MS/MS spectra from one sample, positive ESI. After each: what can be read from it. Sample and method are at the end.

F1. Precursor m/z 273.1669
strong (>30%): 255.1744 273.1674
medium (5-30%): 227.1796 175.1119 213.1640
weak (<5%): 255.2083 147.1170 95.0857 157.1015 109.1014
Not annotated. RT 19.0 min.

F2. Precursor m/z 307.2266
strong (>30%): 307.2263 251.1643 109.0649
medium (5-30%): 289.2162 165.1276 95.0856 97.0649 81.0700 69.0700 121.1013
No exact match. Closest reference: Nootkatone, C=C(C)C1CCC2=CC(=O)CC(C)C2(C)C1 ([M+H]+ 219.1743), shifted by +88.0524 (+C4H8O2). That gives C19H30O3 ([M+H]+). Treat the relationship as a lead only. RT 20.3 min.
Annotated peaks: 69.0700 C5H9+; 81.0700 C6H9+; 95.0856 C7H11+; 97.0649 C6H9O+; 109.0649 C7H9O+ loss of C12H22O2; 121.1013 C9H13+ loss of C10H18O3; 251.1643 C15H23O3+ loss of C4H8; 289.2162 C19H29O2+ loss of H2O; 307.2263 precursor

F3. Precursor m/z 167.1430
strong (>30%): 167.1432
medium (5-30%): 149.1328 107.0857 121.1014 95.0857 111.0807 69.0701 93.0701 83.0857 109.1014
Ion formula C11H19O+; adduct and structure open. RT 17.5 min.
Annotated peaks: 69.0701 C5H9+ loss of C6H10O; 83.0857 C6H11+ loss of C5H8O; 93.0701 C7H9+ loss of C4H10O; 95.0857 C7H11+ loss of C4H8O; 107.0857 C8H11+ loss of C3H8O; 109.1014 C8H13+ loss of C3H6O; 111.0807 C7H11O+ loss of C4H8; 121.1014 C9H13+ loss of C2H6O; 149.1328 C11H17+ loss of H2O; 167.1432 precursor

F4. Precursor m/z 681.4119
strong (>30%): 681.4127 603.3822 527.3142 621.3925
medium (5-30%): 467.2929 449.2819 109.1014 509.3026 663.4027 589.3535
Likely formula C42H58O6 ([M+Na]+, ion C42H58NaO6+). RT 21.8 min.
Candidates for C42H58O6 [M+Na]+, with the chance of each: Fucoxanthin, CC(=O)OC1CC(C)(C)C(=C=CC(C)=CC=CC(C)=CC=CC=C(C)C=CC=C(C)C(=O)CC23OC2(C)CC(O)CC3(C)C)C(C)(O)C1 (30%); something else (70%)
Annotated peaks: 109.1014 C8H13+; 449.2819 C31H38NaO+; 467.2929 C31H40NaO2+; 509.3026 C33H42NaO3+ loss of C9H16O3; 621.3925 C40H54NaO4+ loss of C2H4O2; 663.4027 C42H56NaO5+ loss of H2O; 681.4127 precursor

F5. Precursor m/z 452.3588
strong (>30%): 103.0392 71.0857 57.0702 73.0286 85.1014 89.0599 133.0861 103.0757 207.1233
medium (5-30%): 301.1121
Likely formula C23H46O7 ([M+NH4]+, ion C23H50NO7+). RT 20.5 min.
Candidates for C23H46O7 [M+NH4]+, with the chance of each: CCCCCCCCCCCCCOCCOCCOCCOCCOCC(=O)O (30%); CCCCCCCCCCCCCOC(=O)COCCOCCOCCOCCO (18%); something else (52%)
Annotated peaks: 57.0702 C4H9+; 71.0857 C5H11+; 73.0286 C3H5O2+; 85.1014 C6H13+; 89.0599 C4H9O2+; 103.0392 C4H7O3+; 103.0757 C5H11O2+; 133.0861 C6H13O3+; 207.1233 C9H19O5+

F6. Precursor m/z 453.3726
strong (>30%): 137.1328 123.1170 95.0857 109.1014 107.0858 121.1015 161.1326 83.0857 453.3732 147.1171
Ion formula C31H49O2+; adduct and structure open. RT 21.8 min.
Annotated peaks: 83.0857 C6H11+; 95.0857 C7H11+; 107.0858 C8H11+; 109.1014 C8H13+; 121.1015 C9H13+; 123.1170 C9H15+; 137.1328 C10H17+; 147.1171 C11H15+; 161.1326 C12H17+; 453.3732 precursor

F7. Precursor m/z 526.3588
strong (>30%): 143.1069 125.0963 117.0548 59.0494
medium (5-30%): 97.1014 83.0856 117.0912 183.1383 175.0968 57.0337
Likely formula C25H48O10 ([M+NH4]+, ion C25H52NO10+). RT 18.5 min.
Annotated peaks: 57.0337 C3H5O+; 59.0494 C3H7O+; 83.0856 C6H11+; 97.1014 C7H13+; 117.0548 C5H9O3+; 117.0912 C6H13O2+; 125.0963 C8H13O+; 143.1069 C8H15O2+; 175.0968 C8H15O4+; 183.1383 C11H19O2+

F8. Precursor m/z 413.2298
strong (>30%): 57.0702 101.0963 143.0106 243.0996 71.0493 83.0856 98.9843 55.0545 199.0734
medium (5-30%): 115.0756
Likely formula C18H37O8P ([M+H]+, ion C18H38O8P+). RT 17.7 min.
Candidates for C18H37O8P [M+H]+, with the chance of each: bis(2-butoxyethyl) 2-(4-oxobutoxy)ethyl phosphate, CCCCOCCOP(=O)(OCCOCCCC)OCCOCCCC=O (12%); CCCCOCCOP(=O)(OCCOCCCC)OCCOCCC(C)=O (in silico) (4%); something else (84%)
Annotated peaks: 55.0545 C4H7+; 57.0702 C4H9+; 71.0493 C4H7O+; 83.0856 C6H11+; 98.9843 H4O4P+; 101.0963 C6H13O+; 115.0756 C6H11O2+; 143.0106 C2H8O5P+; 199.0734 C6H16O5P+; 243.0996 C8H20O6P+ loss of C10H18O2

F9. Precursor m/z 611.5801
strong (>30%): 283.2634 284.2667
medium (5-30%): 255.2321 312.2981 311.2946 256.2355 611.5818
Unknown. RT 20.7 min.

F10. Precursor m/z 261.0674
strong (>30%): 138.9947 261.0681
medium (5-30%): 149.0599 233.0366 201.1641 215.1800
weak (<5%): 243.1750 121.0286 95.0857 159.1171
Likely formula C15H13ClO2 ([M+H]+, ion C15H14ClO2+). RT 19.2 min.
Annotated peaks: 95.0857 C7H11+ loss of C8H3ClO2; 121.0286 C7H5O2+ loss of C8H9Cl; 138.9947 C7H4ClO+ loss of C8H10O; 149.0599 C9H9O2+ loss of C6H5Cl; 233.0366 C13H10ClO2+ loss of C2H4; 261.0681 precursor

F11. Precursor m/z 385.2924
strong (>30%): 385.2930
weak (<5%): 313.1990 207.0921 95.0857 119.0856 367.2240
Likely formula C20H42O5 ([M+Na]+, ion C20H42NaO5+). Likely class: Organooxygen compounds. This ion alone may not settle the call. RT 20.5 min.
Annotated peaks: 95.0857 C7H11+; 119.0856 C9H11+; 313.1990 C15H30NaO5+ loss of C5H12; 385.2930 precursor

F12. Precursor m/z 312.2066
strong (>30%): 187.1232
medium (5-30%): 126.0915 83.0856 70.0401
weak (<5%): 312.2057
Ion formula C19H26N3O+; adduct and structure open. RT 18.2 min.
Annotated peaks: 83.0856 C6H11+; 126.0915 C7H12NO+ loss of C12H14N2; 187.1232 C12H15N2+ loss of C7H11NO; 312.2057 precursor

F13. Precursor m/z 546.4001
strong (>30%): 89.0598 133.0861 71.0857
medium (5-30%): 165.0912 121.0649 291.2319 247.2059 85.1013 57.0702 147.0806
Likely formula C29H52O8 ([M+NH4]+, ion C29H56NO8+). RT 20.3 min.
Candidates for C29H52O8 [M+NH4]+, with the chance of each: CCCCCCCCCc1ccc(OCCOCCOCCOCCOCCOCCOCCO)cc1 (49%); CCCCCCC(C)(C)c1ccc(OCCOCCOCCOCCOCCOCCOCCO)cc1 (6%); CCC(C)CCC(CC)c1ccc(OCCOCCOCCOCCOCCOCCOCCO)cc1 (5%); CC(C)CCCCCCc1ccc(OCCOCCOCCOCCOCCOCCOCCO)cc1 (3%); something else (37%)
Annotated peaks: 57.0702 C4H9+; 71.0857 C5H11+; 85.1013 C6H13+; 121.0649 C8H9O+; 147.0806 C10H11O+; 165.0912 C10H13O2+; 247.2059 C17H27O+; 291.2319 C19H31O2+

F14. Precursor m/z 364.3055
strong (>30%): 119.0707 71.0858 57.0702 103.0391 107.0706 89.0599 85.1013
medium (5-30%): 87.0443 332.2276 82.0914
Likely formula C19H38O5 ([M+NH4]+, ion C19H42NO5+). RT 20.6 min.
Candidates for C19H38O5 [M+NH4]+, with the chance of each: 2-[2-(2-tridecoxyethoxy)ethoxy]acetic acid, CCCCCCCCCCCCCOCCOCCOCC(=O)O (36%); something else (64%)
Annotated peaks: 57.0702 C4H9+; 71.0858 C5H11+; 85.1013 C6H13+; 87.0443 C4H7O2+; 103.0391 C4H7O3+; 107.0706 C4H11O3+; 119.0707 C5H11O3+

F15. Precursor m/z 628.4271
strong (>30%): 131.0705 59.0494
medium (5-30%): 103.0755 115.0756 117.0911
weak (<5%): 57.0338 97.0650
Likely formula C30H58O12 ([M+NH4]+, ion C30H62NO12+). RT 18.2 min.
Annotated peaks: 59.0494 C3H7O+; 103.0755 C5H11O2+; 115.0756 C6H11O2+; 117.0911 C6H13O2+; 131.0705 C6H11O3+

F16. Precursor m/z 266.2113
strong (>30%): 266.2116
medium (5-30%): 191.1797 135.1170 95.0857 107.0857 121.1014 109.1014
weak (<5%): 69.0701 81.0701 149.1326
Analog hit: FA 14:1 | [M+H-H2O]+ | delta +57.0215 | +C2H3NO. Ion formula C16H28NO2+. The link is tentative. RT 17.7 min.
Annotated peaks: 81.0701 C6H9+ loss of C10H19NO2; 95.0857 C7H11+ loss of C9H17NO2; 107.0857 C8H11+ loss of C8H17NO2; 109.1014 C8H13+ loss of C8H15NO2; 121.1014 C9H13+ loss of C7H15NO2; 135.1170 C10H15+ loss of C6H13NO2; 149.1326 C11H17+ loss of C5H11NO2; 191.1797 C14H23+ loss of C2H5NO2; 266.2116 precursor

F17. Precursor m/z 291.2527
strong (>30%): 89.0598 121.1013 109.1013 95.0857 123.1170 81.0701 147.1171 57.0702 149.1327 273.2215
Likely formula C16H34O4 ([M+H]+, ion C16H35O4+). RT 19.9 min.
Candidates for C16H34O4 [M+H]+, with the chance of each: 2-[2-(2-decoxyethoxy)ethoxy]ethanol, CCCCCCCCCCOCCOCCOCCO (28%); something else (72%)
Annotated peaks: 57.0702 C4H9+; 81.0701 C6H9+; 95.0857 C7H11+ loss of C9H24O4; 109.1013 C8H13+ loss of C8H22O4; 121.1013 C9H13+ loss of C7H22O4; 123.1170 C9H15+ loss of C7H20O4; 147.1171 C11H15+ loss of C5H20O4; 149.1327 C11H17+ loss of C5H18O4

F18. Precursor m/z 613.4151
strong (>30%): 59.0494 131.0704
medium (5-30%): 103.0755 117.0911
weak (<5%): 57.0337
Ion formula C30H61O12+; adduct and structure open. This ion alone may not settle the call. RT 18.3 min.
Annotated peaks: 57.0337 C3H5O+; 59.0494 C3H7O+; 103.0755 C5H11O2+; 117.0911 C6H13O2+; 131.0704 C6H11O3+

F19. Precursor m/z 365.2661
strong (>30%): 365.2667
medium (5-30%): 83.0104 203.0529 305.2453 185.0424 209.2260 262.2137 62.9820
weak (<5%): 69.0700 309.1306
Likely formula C20H38O4 ([M+Na]+, ion C20H38NaO4+). RT 21.1 min.
Annotated peaks: 69.0700 C5H9+; 83.0104 C2H4NaO2+; 209.2260 C15H29+ loss of C5H9NaO4; 305.2453 C18H34NaO2+ loss of C2H4O2; 365.2667 precursor

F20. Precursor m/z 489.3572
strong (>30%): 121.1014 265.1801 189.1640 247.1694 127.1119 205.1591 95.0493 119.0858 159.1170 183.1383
Ion formula C30H49O5+; adduct and structure open. RT 19.7 min.
Annotated peaks: 95.0493 C6H7O+; 119.0858 C9H11+; 121.1014 C9H13+; 127.1119 C8H15O+; 159.1170 C12H15+; 183.1383 C11H19O2+; 189.1640 C14H21+; 205.1591 C14H21O+; 247.1694 C16H23O2+; 265.1801 C16H25O3+

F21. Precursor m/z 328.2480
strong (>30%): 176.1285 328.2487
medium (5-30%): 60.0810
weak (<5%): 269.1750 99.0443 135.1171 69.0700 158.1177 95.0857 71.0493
Ion formula C18H34NO4+; adduct and structure open. RT 17.9 min.
Annotated peaks: 60.0810 C3H10N+; 99.0443 C5H7O2+; 176.1285 C8H18NO3+ loss of C10H16O; 269.1750 C15H25O4+ loss of C3H9N; 328.2487 precursor

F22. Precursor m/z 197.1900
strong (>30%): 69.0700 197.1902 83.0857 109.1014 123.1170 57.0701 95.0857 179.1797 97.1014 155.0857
Ion formula C13H25O+; adduct and structure open. RT 18.2 min.
Annotated peaks: 57.0701 C4H9+ loss of C9H16O; 69.0700 C5H9+ loss of C8H16O; 83.0857 C6H11+ loss of C7H14O; 95.0857 C7H11+ loss of C6H14O; 97.1014 C7H13+ loss of C6H12O; 109.1014 C8H13+ loss of C5H12O; 123.1170 C9H15+ loss of C4H10O; 179.1797 C13H23+ loss of H2O; 197.1902 precursor

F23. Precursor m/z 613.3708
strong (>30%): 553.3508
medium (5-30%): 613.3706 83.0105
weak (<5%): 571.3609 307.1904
Likely formula C34H54O8 ([M+Na]+, ion C34H54NaO8+). RT 20.8 min.
Annotated peaks: 83.0105 C2H4NaO2+; 553.3508 C32H50NaO6+ loss of C2H4O2; 613.3706 precursor

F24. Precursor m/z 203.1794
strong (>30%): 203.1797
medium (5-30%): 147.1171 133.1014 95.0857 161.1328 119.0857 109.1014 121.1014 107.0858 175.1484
Ion formula C15H23+; adduct and structure open. RT 19.0 min.
Annotated peaks: 95.0857 C7H11+ loss of C8H12; 107.0858 C8H11+ loss of C7H12; 109.1014 C8H13+ loss of C7H10; 119.0857 C9H11+ loss of C6H12; 121.1014 C9H13+ loss of C6H10; 133.1014 C10H13+ loss of C5H10; 147.1171 C11H15+ loss of C4H8; 161.1328 C12H17+ loss of C3H6; 175.1484 C13H19+ loss of C2H4; 203.1797 precursor

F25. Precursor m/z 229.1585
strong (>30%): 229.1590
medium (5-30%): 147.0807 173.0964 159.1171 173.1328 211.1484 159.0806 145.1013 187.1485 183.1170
Ion formula C16H21O+; adduct and structure open. RT 18.9 min.
Annotated peaks: 145.1013 C11H13+ loss of C5H8O; 147.0807 C10H11O+ loss of C6H10; 159.0806 C11H11O+ loss of C5H10; 159.1171 C12H15+ loss of C4H6O; 173.0964 C12H13O+ loss of C4H8; 173.1328 C13H17+ loss of C3H4O; 183.1170 C14H15+ loss of C2H6O; 187.1485 C14H19+ loss of C2H2O; 211.1484 C16H19+ loss of H2O; 229.1590 precursor

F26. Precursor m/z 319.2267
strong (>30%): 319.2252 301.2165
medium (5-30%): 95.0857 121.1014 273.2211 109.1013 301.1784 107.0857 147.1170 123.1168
Unknown. RT 18.9 min.

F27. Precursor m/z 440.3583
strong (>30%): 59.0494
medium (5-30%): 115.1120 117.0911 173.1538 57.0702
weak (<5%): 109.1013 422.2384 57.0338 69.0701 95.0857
Likely formula C22H46O7 ([M+NH4]+, ion C22H50NO7+). Likely class: Organooxygen compounds. RT 19.1 min.
Candidates for C22H46O7 [M+NH4]+, with the chance of each: CCCCOCC(C)OCC(C)OCC(C)OCC(C)OCC(C)OCC(C)O (44%); CCCCOC(C)COC(C)COC(C)COC(C)COC(C)COC(C)CO (14%); CC(C)COC(C)COC(C)COC(C)COC(C)COC(C)COC(C)CO (5%); something else (37%)
Annotated peaks: 57.0702 C4H9+; 59.0494 C3H7O+; 115.1120 C7H15O+; 117.0911 C6H13O2+; 173.1538 C10H21O2+

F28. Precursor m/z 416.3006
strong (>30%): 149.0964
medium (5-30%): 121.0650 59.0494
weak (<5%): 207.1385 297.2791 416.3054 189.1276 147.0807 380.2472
Ion formula probably C22H42NO6+. RT 19.1 min.
Annotated peaks: 59.0494 C3H7O+; 121.0650 C8H9O+; 149.0964 C10H13O+; 207.1385 C13H19O2+; 416.3054 precursor

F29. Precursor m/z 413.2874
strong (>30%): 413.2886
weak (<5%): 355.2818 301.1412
Likely formula C21H42O6 ([M+Na]+, ion C21H42NaO6+). This ion alone may not settle the call. RT 20.5 min.
Annotated peaks: 355.2818 C19H40NaO4+ loss of C2H2O2; 413.2886 precursor

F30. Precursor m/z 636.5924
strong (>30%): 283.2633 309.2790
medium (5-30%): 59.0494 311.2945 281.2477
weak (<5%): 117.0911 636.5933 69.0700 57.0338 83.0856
Ion formula probably C40H78NO4+. Likely class: Fatty Acyls. RT 20.7 min.
Annotated peaks: 59.0494 C3H7O+; 117.0911 C6H13O2+; 281.2477 C18H33O2+; 283.2633 C18H35O2+; 309.2790 C20H37O2+; 311.2945 C20H39O2+; 636.5933 precursor

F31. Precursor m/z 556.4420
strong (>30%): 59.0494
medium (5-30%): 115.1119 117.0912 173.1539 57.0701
Likely formula C28H58O9 ([M+NH4]+, ion C28H62NO9+). RT 19.7 min.
Candidates for C28H58O9 [M+NH4]+, with the chance of each: CCCCOCC(C)OCC(C)OCC(C)OCC(C)OCC(C)OCC(C)OCC(C)OCC(C)O (49%); CCCCOC(C)COC(C)COC(C)COC(C)COC(C)COC(C)COC(C)COC(C)CO (8%); something else (43%)
Annotated peaks: 57.0701 C4H9+; 59.0494 C3H7O+; 115.1119 C7H15O+; 117.0912 C6H13O2+; 173.1539 C10H21O2+

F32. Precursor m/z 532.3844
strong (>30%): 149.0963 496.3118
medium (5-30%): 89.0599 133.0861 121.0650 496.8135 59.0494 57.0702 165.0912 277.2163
Likely formula C28H50O8 ([M+NH4]+, ion C28H54NO8+). RT 19.8 min.
Candidates for C28H50O8 [M+NH4]+, with the chance of each: CC(C)(C)CC(C)(C)c1ccc(OCCOCCOCCOCCOCCOCCOCCO)cc1 (47%); CCCCCCCCc1ccccc1OCCOCCOCCOCCOCCOCCOCCO (3%); something else (50%)
Annotated peaks: 57.0702 C4H9+; 59.0494 C3H7O+; 121.0650 C8H9O+; 149.0963 C10H13O+; 165.0912 C10H13O2+; 277.2163 C18H29O2+

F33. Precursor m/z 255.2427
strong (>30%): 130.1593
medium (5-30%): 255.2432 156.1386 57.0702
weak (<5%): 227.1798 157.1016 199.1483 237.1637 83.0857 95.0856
Likely formula C15H30N2O ([M+H]+, ion C15H31N2O+). RT 19.1 min.
Candidates for C15H30N2O [M+H]+, with the chance of each: 1,1-dibutyl-3-cyclohexylurea, CCCCN(CCCC)C(=O)NC1CCCCC1 (32%); 3-cyclohexyl-1,1-bis(2-methylpropyl)urea, CC(C)CN(CC(C)C)C(=O)NC1CCCCC1 (17%); something else (51%)
Annotated peaks: 57.0702 C4H9+ loss of C11H22N2O; 130.1593 C8H20N+ loss of C7H11NO; 156.1386 C9H18NO+ loss of C6H13N; 255.2432 precursor

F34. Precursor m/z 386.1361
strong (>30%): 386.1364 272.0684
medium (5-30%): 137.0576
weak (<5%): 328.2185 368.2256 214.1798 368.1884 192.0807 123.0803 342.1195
Likely formula C22H21NO4 ([M+Na]+, ion C22H21NNaO4+). This ion alone may not settle the call. RT 17.8 min.
Annotated peaks: 137.0576 C6H10NaO2+; 192.0807 C14H10N+ loss of C8H11NaO4; 272.0684 C16H11NNaO2+ loss of C6H10O2; 386.1364 precursor

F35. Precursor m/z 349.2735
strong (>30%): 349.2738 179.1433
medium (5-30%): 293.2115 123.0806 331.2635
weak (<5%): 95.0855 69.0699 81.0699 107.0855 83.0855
Ion formula C22H37O3+; adduct and structure open. RT 21.2 min.
Annotated peaks: 69.0699 C5H9+; 81.0699 C6H9+; 83.0855 C6H11+; 95.0855 C7H11+; 107.0855 C8H11+; 123.0806 C8H11O+; 179.1433 C12H19O+ loss of C10H18O2; 293.2115 C18H29O3+ loss of C4H8; 331.2635 C22H35O2+ loss of H2O; 349.2738 precursor

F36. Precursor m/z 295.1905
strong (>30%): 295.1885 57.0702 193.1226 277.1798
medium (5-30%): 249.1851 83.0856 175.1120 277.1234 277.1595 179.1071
Not annotated. RT 17.6 min.

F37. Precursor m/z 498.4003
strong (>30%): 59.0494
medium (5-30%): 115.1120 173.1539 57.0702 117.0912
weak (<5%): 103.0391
Likely formula C25H52O8 ([M+NH4]+, ion C25H56NO8+). RT 19.4 min.
Candidates for C25H52O8 [M+NH4]+, with the chance of each: CCCCOCC(C)OCC(C)OCC(C)OCC(C)OCC(C)OCC(C)OCC(C)O (25%); CCCCOC(C)COC(C)COC(C)COC(C)COC(C)COC(C)COC(C)CO (7%); something else (68%)
Annotated peaks: 57.0702 C4H9+; 59.0494 C3H7O+; 115.1120 C7H15O+; 117.0912 C6H13O2+; 173.1539 C10H21O2+

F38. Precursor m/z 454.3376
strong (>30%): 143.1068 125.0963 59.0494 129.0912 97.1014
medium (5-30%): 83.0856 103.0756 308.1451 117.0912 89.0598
Likely formula C22H44O8 ([M+NH4]+, ion C22H48NO8+). RT 18.2 min.
Annotated peaks: 59.0494 C3H7O+; 83.0856 C6H11+; 89.0598 C4H9O2+; 97.1014 C7H13+; 103.0756 C5H11O2+; 117.0912 C6H13O2+; 125.0963 C8H13O+; 129.0912 C7H13O2+; 143.1068 C8H15O2+

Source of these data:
MS platform: Q Exactive HF
Setting: river, Luxembourg monitoring
Method: LC-HRMS Q Exactive HF, positive mode
Extract: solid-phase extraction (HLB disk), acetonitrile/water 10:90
Material: river surface water
Study: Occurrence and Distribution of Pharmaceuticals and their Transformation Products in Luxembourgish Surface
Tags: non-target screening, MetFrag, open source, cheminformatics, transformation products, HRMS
